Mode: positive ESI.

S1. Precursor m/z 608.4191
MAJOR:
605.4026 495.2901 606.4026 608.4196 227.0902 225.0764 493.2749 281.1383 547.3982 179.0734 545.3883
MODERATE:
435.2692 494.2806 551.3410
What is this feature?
No annotation. Retention time: 10.3 min.

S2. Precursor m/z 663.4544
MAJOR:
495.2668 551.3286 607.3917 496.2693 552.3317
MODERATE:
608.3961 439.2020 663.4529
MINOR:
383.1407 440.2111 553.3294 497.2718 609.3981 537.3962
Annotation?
Tris(2,4-di-tert-butylphenyl)phosphate, C42H63O4P, [M+H]+, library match (level 2). SMILES CC(C)(C)c1ccc(OP(=O)(Oc2ccc(C(C)(C)C)cc2C(C)(C)C)Oc2ccc(C(C)(C)C)cc2C(C)(C)C)c(C(C)(C)C)c1. (Organic phosphoric acids and derivatives). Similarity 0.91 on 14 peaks. Retention time: 12.9 min.

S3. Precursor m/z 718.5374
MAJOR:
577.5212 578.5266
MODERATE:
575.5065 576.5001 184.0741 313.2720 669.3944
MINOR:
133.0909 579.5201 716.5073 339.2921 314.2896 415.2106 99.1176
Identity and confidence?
Assigned ions: 578.5266 C33H73NO4P+, 577.5212 C37H69O4+, 576.5001 C36H66NO4+, 575.5065 C37H67O4+, 313.2720 C19H37O3+, 184.0741 C5H15NO4P+. The ion is C39H77NO8P+. Likely class: Glycerophospholipids. Estimated probability 0.99. Retention time: 11.1 min.

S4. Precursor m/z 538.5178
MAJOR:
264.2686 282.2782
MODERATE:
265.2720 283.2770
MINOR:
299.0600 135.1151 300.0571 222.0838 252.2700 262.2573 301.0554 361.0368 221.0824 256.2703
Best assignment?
Level 3: Cer 18:1;O2/16:0 | C34H67NO3 | [M+H]+. Retention time: 11.5 min.

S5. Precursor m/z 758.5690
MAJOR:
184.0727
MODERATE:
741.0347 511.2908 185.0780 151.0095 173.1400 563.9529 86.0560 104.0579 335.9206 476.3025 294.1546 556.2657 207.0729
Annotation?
[M+H]+ of PC 34:2, C42H80NO8P (rule-based lipid annotation). Sum composition; the individual chains are not resolved. Retention time: 13.5 min.

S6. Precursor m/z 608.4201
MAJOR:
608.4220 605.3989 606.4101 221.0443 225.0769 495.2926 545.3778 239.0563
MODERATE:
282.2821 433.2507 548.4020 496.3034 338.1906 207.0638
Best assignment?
No annotation. Retention time: 10.4 min.

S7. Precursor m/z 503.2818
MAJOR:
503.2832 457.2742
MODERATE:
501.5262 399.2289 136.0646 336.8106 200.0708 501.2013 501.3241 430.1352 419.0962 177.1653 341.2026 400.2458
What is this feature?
No confident match or formula. Retention time: 12.7 min.

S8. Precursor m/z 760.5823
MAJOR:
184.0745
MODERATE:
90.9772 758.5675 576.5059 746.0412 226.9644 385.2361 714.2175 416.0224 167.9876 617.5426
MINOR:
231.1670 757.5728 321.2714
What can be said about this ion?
phosphatidylcholine; PC 34:1; C42H82NO8P; [M+H]+. Retention time: 12.7 min.

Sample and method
Species named by the depositors: Homo sapiens
Instrument: maXis
Preparation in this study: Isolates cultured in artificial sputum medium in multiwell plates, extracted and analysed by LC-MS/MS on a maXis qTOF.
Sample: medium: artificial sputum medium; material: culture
Title: CF Strains ASM Media
